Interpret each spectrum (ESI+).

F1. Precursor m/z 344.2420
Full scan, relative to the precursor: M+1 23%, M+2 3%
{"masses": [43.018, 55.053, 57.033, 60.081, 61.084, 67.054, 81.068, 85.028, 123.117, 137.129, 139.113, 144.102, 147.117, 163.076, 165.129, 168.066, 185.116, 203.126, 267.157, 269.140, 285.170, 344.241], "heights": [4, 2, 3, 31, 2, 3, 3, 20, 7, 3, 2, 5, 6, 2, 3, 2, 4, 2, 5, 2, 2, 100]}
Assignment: Level 3: CAR 11:1;O | C18H33NO5 | [M+H]+. Retention time: 7.5 min. CE 20.
Peak assignments: 344.241 = precursor; 267.157 = C15H23O4+ loss of C3H11NO; 185.116 = C10H17O3+ loss of C8H17NO2; 168.066 = C8H10NO3+ loss of C10H24O2; 163.076 = C10H11O2+ loss of C8H23NO3; 147.117 = C11H15+ loss of C7H19NO5; 144.102 = C7H14NO2+; 123.117 = C9H15+; 85.028 = C4H5O2+; 67.054 = C5H7+; 60.081 = C3H10N+; 57.033 = C3H5O+; 43.018 = C2H3O+

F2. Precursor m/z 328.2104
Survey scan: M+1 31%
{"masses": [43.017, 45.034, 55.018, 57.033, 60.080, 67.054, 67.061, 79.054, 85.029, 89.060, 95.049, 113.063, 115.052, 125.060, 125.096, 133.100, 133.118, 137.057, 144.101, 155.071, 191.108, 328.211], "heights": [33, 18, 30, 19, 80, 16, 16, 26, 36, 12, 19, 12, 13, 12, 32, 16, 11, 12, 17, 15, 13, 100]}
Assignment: [M+H]+ of CAR 10:2;O, C17H29NO5 (rule-based lipid annotation). Only the carbons, unsaturation and extra oxygens of the chain are known. Retention time: 7.5 min. CE 20.
Peak assignments: 328.211 = precursor; 155.071 = C8H11O3+ loss of C9H19NO2; 144.101 = C7H14NO2+ loss of C10H16O3; 133.100 = C10H13+ loss of C7H17NO5; 125.096 = C8H13O+; 125.060 = C7H9O2+; 95.049 = C6H7O+; 79.054 = C6H7+; 67.054 = C5H7+; 60.080 = C3H10N+; 57.033 = C3H5O+; 55.018 = C3H3O+; 45.034 = C2H5O+; 43.017 = C2H3O+

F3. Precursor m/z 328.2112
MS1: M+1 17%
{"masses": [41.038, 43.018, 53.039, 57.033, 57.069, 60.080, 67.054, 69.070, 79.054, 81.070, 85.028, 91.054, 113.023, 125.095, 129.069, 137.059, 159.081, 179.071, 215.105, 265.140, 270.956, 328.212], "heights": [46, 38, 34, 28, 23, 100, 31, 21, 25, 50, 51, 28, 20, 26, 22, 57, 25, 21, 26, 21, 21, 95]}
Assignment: [M+H]+ of CAR 10:2;O, C17H29NO5 (rule-based lipid annotation). The places of the oxygens and of any double bond are not determined. Retention time: 7.5 min. CE 20.
Peak assignments: 328.212 = precursor; 215.105 = C14H15O2+ loss of C3H15NO3; 159.081 = C11H11O+ loss of C6H19NO4; 137.059 = C8H9O2+ loss of C9H21NO3; 129.069 = C10H9+ loss of C7H21NO5; 125.095 = C8H13O+; 113.023 = C5H5O3+; 91.054 = C7H7+; 85.028 = C4H5O2+; 81.070 = C6H9+; 79.054 = C6H7+; 69.070 = C5H9+; 67.054 = C5H7+; 60.080 = C3H10N+; 57.069 = C4H9+; 57.033 = C3H5O+; 53.039 = C4H5+; 43.018 = C2H3O+; 41.038 = C3H5+

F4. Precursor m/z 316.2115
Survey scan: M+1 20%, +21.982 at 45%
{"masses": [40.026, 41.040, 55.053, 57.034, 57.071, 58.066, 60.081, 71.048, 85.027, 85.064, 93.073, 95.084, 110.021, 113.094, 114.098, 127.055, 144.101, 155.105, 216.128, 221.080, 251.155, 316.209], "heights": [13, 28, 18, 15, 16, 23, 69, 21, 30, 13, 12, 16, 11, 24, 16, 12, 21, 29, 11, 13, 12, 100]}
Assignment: [M+H]+ of CAR 9:1;O, C16H29NO5 (rule-based lipid annotation). Only the carbons, unsaturation and extra oxygens of the chain are known. Retention time: 7.4 min. CE 20.
Peak assignments: 316.209 = precursor; 144.101 = C7H14NO2+ loss of C9H16O3; 127.055 = C10H7+ loss of C6H23NO5; 85.064 = C5H9O+; 85.027 = C4H5O2+; 71.048 = C4H7O+; 60.081 = C3H10N+; 58.066 = C3H8N+; 57.071 = C4H9+; 55.053 = C4H7+

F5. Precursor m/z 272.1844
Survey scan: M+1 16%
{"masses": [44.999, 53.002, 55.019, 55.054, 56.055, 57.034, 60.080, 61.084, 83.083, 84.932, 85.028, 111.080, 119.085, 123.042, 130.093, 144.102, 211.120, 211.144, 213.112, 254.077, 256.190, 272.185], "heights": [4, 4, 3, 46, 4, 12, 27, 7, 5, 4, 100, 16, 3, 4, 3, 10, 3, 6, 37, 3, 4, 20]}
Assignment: Level 3: CAR 7:1 | C14H25NO4 | [M+H]+. Double-bond position and branching are not determined. Retention time: 7.5 min. CE 20.
Peak assignments: 272.185 = precursor; 213.112 = C11H17O4+ loss of C3H9N; 144.102 = C7H14NO2+ loss of C7H12O2; 111.080 = C7H11O+ loss of C7H15NO3; 85.028 = C4H5O2+ loss of C10H21NO2; 60.080 = C3H10N+; 57.034 = C3H5O+; 55.054 = C4H7+; 53.002 = C3HO+

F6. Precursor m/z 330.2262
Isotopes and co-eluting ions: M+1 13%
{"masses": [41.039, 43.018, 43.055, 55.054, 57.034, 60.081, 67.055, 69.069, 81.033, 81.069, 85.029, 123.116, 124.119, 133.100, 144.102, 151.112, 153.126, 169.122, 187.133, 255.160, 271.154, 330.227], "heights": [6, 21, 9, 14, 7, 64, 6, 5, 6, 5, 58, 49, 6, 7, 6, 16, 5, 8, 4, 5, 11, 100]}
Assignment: Lipid: CAR 10:1;O (C17H31NO5, [M+H]+). Only the carbons, unsaturation and extra oxygens of the chain are known. Retention time: 7.4 min. CE 20.
Peak assignments: 330.227 = precursor; 271.154 = C14H23O5+ loss of C3H9N; 169.122 = C10H17O2+ loss of C7H15NO3; 153.126 = C10H17O+ loss of C7H15NO4; 151.112 = C10H15O+ loss of C7H17NO4; 144.102 = C7H14NO2+ loss of C10H18O3; 133.100 = C10H13+ loss of C7H19NO5; 123.116 = C9H15+; 85.029 = C4H5O2+; 81.069 = C6H9+; 81.033 = C5H5O+; 69.069 = C5H9+; 67.055 = C5H7+; 60.081 = C3H10N+; 57.034 = C3H5O+; 55.054 = C4H7+; 43.055 = C3H7+; 43.018 = C2H3O+; 41.039 = C3H5+

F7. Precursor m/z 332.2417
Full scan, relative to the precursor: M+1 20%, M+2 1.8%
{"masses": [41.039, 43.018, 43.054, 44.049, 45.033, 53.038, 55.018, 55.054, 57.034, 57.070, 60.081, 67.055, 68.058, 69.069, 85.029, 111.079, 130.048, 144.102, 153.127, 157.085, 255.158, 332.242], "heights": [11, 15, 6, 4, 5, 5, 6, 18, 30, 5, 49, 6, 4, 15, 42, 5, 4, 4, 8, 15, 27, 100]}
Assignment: [M+H]+ of CAR 10:0;O, C17H33NO5 (rule-based lipid annotation). Retention time: 7.4 min. CE 20.
Peak assignments: 332.242 = precursor; 255.158 = C14H23O4+ loss of C3H11NO; 157.085 = C8H13O3+ loss of C9H21NO2; 153.127 = C10H17O+ loss of C7H17NO4; 144.102 = C7H14NO2+ loss of C10H20O3; 111.079 = C7H11O+; 85.029 = C4H5O2+; 69.069 = C5H9+; 60.081 = C3H10N+; 57.070 = C4H9+; 57.034 = C3H5O+; 55.054 = C4H7+; 55.018 = C3H3O+; 53.038 = C4H5+; 45.033 = C2H5O+; 44.049 = C2H6N+; 43.054 = C3H7+; 43.018 = C2H3O+; 41.039 = C3H5+

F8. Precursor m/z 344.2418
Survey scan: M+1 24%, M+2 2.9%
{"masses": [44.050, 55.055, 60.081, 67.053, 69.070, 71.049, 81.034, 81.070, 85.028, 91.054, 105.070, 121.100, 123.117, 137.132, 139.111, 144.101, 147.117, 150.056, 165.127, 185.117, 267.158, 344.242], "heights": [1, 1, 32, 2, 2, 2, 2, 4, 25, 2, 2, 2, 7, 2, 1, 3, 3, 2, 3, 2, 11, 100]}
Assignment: Level 3: CAR 11:1;O | C18H33NO5 | [M+H]+. The places of the oxygens and of any double bond are not determined. Retention time: 7.5 min. CE 20.
Peak assignments: 344.242 = precursor; 267.158 = C15H23O4+ loss of C3H11NO; 185.117 = C10H17O3+ loss of C8H17NO2; 165.127 = C11H17O+ loss of C7H17NO4; 147.117 = C11H15+ loss of C7H19NO5; 144.101 = C7H14NO2+; 139.111 = C9H15O+; 137.132 = C10H17+; 123.117 = C9H15+; 121.100 = C9H13+; 105.070 = C8H9+; 91.054 = C7H7+; 85.028 = C4H5O2+; 81.070 = C6H9+; 81.034 = C5H5O+; 71.049 = C4H7O+; 69.070 = C5H9+; 67.053 = C5H7+; 60.081 = C3H10N+

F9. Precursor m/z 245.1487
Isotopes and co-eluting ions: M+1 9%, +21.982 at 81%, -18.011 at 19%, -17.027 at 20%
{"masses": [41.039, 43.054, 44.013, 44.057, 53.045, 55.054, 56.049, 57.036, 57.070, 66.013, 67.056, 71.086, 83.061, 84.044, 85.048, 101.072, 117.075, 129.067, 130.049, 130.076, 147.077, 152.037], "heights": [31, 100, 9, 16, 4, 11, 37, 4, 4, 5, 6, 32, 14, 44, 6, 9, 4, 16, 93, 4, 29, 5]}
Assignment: Likely formula C11H20N2O4 ([M+H]+, ion C11H21N2O4+). Class: Carboxylic acids and derivatives. Estimated probability 0.98. Retention time: 7.4 min. CE 20.
Peak assignments: 147.077 = C5H11N2O3+ loss of C6H10O; 130.049 = C5H8NO3+ loss of C6H13NO; 84.044 = C4H6NO+ loss of C7H15NO3; 83.061 = C4H7N2+ loss of C7H14O4; 56.049 = C3H6N+ loss of C8H15NO4; 55.054 = C4H7+ loss of C7H14N2O4; 44.013 = CH2NO+; 43.054 = C3H7+; 41.039 = C3H5+

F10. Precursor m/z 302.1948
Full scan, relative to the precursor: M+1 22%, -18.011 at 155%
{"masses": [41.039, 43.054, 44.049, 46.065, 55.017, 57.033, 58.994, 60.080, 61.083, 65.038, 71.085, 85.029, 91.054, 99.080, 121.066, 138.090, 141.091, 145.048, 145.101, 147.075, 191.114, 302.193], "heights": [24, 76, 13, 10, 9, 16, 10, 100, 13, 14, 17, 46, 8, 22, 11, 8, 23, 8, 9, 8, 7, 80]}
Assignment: [M+H]+ of CAR 8:1;O, C15H27NO5 (rule-based lipid annotation). Only the carbons, unsaturation and extra oxygens of the chain are known. Retention time: 7.5 min. CE 20.
Peak assignments: 302.193 = precursor; 145.101 = C11H13+ loss of C4H15NO5; 141.091 = C8H13O2+ loss of C7H15NO3; 138.090 = C8H12NO+ loss of C7H16O4; 99.080 = C6H11O+; 91.054 = C7H7+; 85.029 = C4H5O2+; 71.085 = C5H11+; 65.038 = C5H5+; 60.080 = C3H10N+; 57.033 = C3H5O+; 55.017 = C3H3O+; 46.065 = C2H8N+; 44.049 = C2H6N+; 43.054 = C3H7+; 41.039 = C3H5+

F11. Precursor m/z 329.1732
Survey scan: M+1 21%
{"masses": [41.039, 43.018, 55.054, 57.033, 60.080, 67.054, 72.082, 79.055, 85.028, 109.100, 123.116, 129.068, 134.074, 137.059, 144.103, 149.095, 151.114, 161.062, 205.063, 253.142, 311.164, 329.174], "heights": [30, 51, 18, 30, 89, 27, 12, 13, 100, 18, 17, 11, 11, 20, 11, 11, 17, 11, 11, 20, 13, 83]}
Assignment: The ion is C20H25O4+. Estimated probability 0.99. Retention time: 7.5 min. CE 20.
Peak assignments: 329.174 = precursor; 311.164 = C20H23O3+ loss of H2O; 253.142 = C14H21O4+ loss of C6H4; 149.095 = C10H13O+ loss of C10H12O3; 137.059 = C8H9O2+ loss of C12H16O2; 129.068 = C10H9+; 123.116 = C9H15+; 109.100 = C8H13+; 85.028 = C4H5O2+; 79.055 = C6H7+; 67.054 = C5H7+; 57.033 = C3H5O+; 55.054 = C4H7+; 43.018 = C2H3O+; 41.039 = C3H5+
Possible structures for C20H24O4 [M+H]+ (probability): 0.15 Crocetin, CC(C=CC=C(C)C(=O)O)=CC=CC=C(C)C=CC=C(C)C(=O)O; 0.85 not listed

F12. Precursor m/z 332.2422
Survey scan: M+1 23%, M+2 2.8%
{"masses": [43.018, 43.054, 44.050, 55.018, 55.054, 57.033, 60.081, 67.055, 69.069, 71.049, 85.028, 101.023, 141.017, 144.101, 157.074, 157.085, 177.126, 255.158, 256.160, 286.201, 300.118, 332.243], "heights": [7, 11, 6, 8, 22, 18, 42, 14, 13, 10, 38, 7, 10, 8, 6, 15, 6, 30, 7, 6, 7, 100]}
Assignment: Lipid: CAR 10:0;O (C17H33NO5, [M+H]+). Only the carbons, unsaturation and extra oxygens of the chain are known. Retention time: 7.4 min. CE 20.
Peak assignments: 332.243 = precursor; 286.201 = C15H28NO4+ loss of C2H6O; 255.158 = C14H23O4+ loss of C3H11NO; 177.126 = C12H17O+ loss of C5H17NO4; 157.085 = C8H13O3+ loss of C9H21NO2; 144.101 = C7H14NO2+ loss of C10H20O3; 141.017 = C6H5O4+ loss of C11H29NO; 101.023 = C4H5O3+; 85.028 = C4H5O2+; 71.049 = C4H7O+; 69.069 = C5H9+; 67.055 = C5H7+; 60.081 = C3H10N+; 57.033 = C3H5O+; 55.054 = C4H7+; 55.018 = C3H3O+; 44.050 = C2H6N+; 43.054 = C3H7+; 43.018 = C2H3O+

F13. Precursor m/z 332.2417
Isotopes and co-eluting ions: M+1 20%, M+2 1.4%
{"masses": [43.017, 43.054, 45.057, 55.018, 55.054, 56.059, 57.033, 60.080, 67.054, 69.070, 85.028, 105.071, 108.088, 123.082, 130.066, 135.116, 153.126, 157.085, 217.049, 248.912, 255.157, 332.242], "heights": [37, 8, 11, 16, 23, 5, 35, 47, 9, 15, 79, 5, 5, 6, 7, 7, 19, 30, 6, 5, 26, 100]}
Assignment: acylcarnitine; CAR 10:0;O; C17H33NO5; [M+H]+. The places of the oxygens and of any double bond are not determined. Retention time: 7.4 min. CE 20.
Peak assignments: 332.242 = precursor; 157.085 = C8H13O3+ loss of C9H21NO2; 153.126 = C10H17O+ loss of C7H17NO4; 135.116 = C10H15+ loss of C7H19NO5; 85.028 = C4H5O2+; 69.070 = C5H9+; 67.054 = C5H7+; 60.080 = C3H10N+; 57.033 = C3H5O+; 55.054 = C4H7+; 55.018 = C3H3O+; 43.054 = C3H7+; 43.017 = C2H3O+

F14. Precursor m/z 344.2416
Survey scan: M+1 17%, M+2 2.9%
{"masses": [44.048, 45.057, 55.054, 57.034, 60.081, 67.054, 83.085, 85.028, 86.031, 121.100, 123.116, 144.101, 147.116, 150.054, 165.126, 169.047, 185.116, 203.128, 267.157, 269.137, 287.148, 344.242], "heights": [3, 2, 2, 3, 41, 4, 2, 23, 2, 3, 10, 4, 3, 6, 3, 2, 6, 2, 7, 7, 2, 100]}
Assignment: Level 3: CAR 11:1;O | C18H33NO5 | [M+H]+. The places of the oxygens and of any double bond are not determined. Retention time: 7.5 min. CE 20.
Peak assignments: 344.242 = precursor; 267.157 = C15H23O4+ loss of C3H11NO; 185.116 = C10H17O3+ loss of C8H17NO2; 150.054 = C8H8NO2+ loss of C10H26O3; 147.116 = C11H15+ loss of C7H19NO5; 144.101 = C7H14NO2+; 123.116 = C9H15+; 85.028 = C4H5O2+; 83.085 = C6H11+; 67.054 = C5H7+; 60.081 = C3H10N+; 55.054 = C4H7+

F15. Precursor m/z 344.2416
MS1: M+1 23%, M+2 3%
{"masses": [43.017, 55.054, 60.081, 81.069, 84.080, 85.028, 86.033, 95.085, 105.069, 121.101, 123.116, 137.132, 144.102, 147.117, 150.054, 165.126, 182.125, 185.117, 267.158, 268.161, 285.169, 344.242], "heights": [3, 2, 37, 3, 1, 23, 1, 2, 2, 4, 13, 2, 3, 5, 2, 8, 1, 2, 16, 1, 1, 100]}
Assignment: CAR 11:1;O, C18H33NO5, [M+H]+; acylcarnitine by its class-specific fragments. Retention time: 7.5 min. CE 20.
Peak assignments: 344.242 = precursor; 267.158 = C15H23O4+ loss of C3H11NO; 185.117 = C10H17O3+ loss of C8H17NO2; 165.126 = C11H17O+ loss of C7H17NO4; 150.054 = C8H8NO2+ loss of C10H26O3; 144.102 = C7H14NO2+; 137.132 = C10H17+; 123.116 = C9H15+; 121.101 = C9H13+; 105.069 = C8H9+; 95.085 = C7H11+; 85.028 = C4H5O2+; 81.069 = C6H9+; 60.081 = C3H10N+; 55.054 = C4H7+; 43.017 = C2H3O+

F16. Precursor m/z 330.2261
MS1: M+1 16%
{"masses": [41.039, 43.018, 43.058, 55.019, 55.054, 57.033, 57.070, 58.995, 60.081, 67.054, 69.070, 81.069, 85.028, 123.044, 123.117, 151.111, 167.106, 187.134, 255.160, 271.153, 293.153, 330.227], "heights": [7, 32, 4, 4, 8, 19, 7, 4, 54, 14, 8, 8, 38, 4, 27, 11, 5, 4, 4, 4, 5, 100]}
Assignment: Lipid: CAR 10:1;O (C17H31NO5, [M+H]+). Retention time: 7.4 min. CE 20.
Peak assignments: 330.227 = precursor; 271.153 = C14H23O5+ loss of C3H9N; 167.106 = C10H15O2+ loss of C7H17NO3; 151.111 = C10H15O+ loss of C7H17NO4; 123.117 = C9H15+; 123.044 = C7H7O2+; 85.028 = C4H5O2+; 81.069 = C6H9+; 69.070 = C5H9+; 67.054 = C5H7+; 60.081 = C3H10N+; 57.070 = C4H9+; 57.033 = C3H5O+; 55.054 = C4H7+; 43.018 = C2H3O+; 41.039 = C3H5+

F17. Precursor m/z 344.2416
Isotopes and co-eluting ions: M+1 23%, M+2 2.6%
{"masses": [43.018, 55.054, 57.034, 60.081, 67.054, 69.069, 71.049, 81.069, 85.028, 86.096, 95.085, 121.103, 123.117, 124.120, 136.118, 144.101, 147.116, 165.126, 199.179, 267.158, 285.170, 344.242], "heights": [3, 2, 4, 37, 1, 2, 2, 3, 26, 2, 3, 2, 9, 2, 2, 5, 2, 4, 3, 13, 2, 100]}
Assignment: Fragments are those of a acylcarnitine. Mass fits CAR 11:1;O, C18H33NO5, as [M+H]+. The places of the oxygens and of any double bond are not determined. Retention time: 7.5 min. CE 20.
Peak assignments: 344.242 = precursor; 267.158 = C15H23O4+ loss of C3H11NO; 165.126 = C11H17O+ loss of C7H17NO4; 147.116 = C11H15+ loss of C7H19NO5; 144.101 = C7H14NO2+; 123.117 = C9H15+; 95.085 = C7H11+; 86.096 = C5H12N+; 85.028 = C4H5O2+; 81.069 = C6H9+; 71.049 = C4H7O+; 69.069 = C5H9+; 60.081 = C3H10N+; 57.034 = C3H5O+; 55.054 = C4H7+; 43.018 = C2H3O+

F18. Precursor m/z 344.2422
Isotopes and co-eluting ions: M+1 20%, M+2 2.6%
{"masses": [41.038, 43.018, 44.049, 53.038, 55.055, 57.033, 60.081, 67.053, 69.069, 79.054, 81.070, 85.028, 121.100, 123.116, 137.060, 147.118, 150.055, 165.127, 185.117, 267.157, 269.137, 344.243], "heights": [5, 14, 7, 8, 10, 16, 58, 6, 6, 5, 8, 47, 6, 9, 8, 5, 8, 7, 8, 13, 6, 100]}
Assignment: Fragments are those of a acylcarnitine. Mass fits CAR 11:1;O, C18H33NO5, as [M+H]+. Retention time: 7.4 min. CE 20.
Peak assignments: 344.243 = precursor; 267.157 = C15H23O4+ loss of C3H11NO; 185.117 = C10H17O3+ loss of C8H17NO2; 165.127 = C11H17O+ loss of C7H17NO4; 150.055 = C8H8NO2+ loss of C10H26O3; 137.060 = C8H9O2+; 123.116 = C9H15+; 121.100 = C9H13+; 85.028 = C4H5O2+; 81.070 = C6H9+; 79.054 = C6H7+; 69.069 = C5H9+; 67.053 = C5H7+; 60.081 = C3H10N+; 57.033 = C3H5O+; 55.055 = C4H7+; 53.038 = C4H5+; 44.049 = C2H6N+; 43.018 = C2H3O+; 41.038 = C3H5+

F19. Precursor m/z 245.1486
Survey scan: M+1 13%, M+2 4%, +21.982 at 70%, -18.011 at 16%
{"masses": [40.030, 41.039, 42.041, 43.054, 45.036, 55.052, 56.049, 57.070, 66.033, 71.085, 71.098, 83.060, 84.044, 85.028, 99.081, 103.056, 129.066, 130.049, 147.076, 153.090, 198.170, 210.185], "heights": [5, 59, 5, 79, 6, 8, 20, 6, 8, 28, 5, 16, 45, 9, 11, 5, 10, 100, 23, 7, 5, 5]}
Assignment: Likely formula C11H20N2O4 ([M+H]+, ion C11H21N2O4+). Class: Carboxylic acids and derivatives. Estimated probability 0.96. Retention time: 7.4 min. CE 20.
Peak assignments: 153.090 = C9H13O2+ loss of C2H8N2O2; 147.076 = C5H11N2O3+ loss of C6H10O; 130.049 = C5H8NO3+ loss of C6H13NO; 129.066 = C5H9N2O2+ loss of C6H12O2; 99.081 = C6H11O+ loss of C5H10N2O3; 85.028 = C4H5O2+ loss of C7H16N2O2; 84.044 = C4H6NO+ loss of C7H15NO3; 83.060 = C4H7N2+ loss of C7H14O4; 71.085 = C5H11+ loss of C6H10N2O4; 66.033 = C4H4N+ loss of C7H17NO4; 57.070 = C4H9+ loss of C7H12N2O4; 56.049 = C3H6N+ loss of C8H15NO4; 43.054 = C3H7+; 41.039 = C3H5+

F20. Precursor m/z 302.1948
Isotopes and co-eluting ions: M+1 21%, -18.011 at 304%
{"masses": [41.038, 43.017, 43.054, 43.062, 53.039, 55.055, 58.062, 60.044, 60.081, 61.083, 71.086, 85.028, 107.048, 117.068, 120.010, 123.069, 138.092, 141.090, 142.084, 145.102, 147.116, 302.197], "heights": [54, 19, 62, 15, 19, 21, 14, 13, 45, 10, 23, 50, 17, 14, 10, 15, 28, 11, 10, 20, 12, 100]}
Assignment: [M+H]+ of CAR 8:1;O, C15H27NO5 (rule-based lipid annotation). Only the carbons, unsaturation and extra oxygens of the chain are known. Retention time: 7.5 min. CE 20.
Peak assignments: 302.197 = precursor; 147.116 = C11H15+ loss of C4H13NO5; 145.102 = C11H13+ loss of C4H15NO5; 141.090 = C8H13O2+ loss of C7H15NO3; 138.092 = C8H12NO+ loss of C7H16O4; 107.048 = C7H7O+ loss of C8H21NO4; 85.028 = C4H5O2+; 71.086 = C5H11+; 60.081 = C3H10N+; 60.044 = C2H6NO+; 55.055 = C4H7+; 53.039 = C4H5+; 43.054 = C3H7+; 43.017 = C2H3O+; 41.038 = C3H5+

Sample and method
Organism or sample type: Homo sapiens
Acquired on: Bruker TIMS tof MS
Material: urine
Extract: FASP residue (concentrate)
Run details: chromatography: Reversed phase; Bruker Intensity Solo 1.8 C18-2 (2.1 × 100 mm 1.8 μm 90 Å)
Dataset: Evaluation of FASP protocol for a mass spectrometry based multiomics analysis of urine sample
Repository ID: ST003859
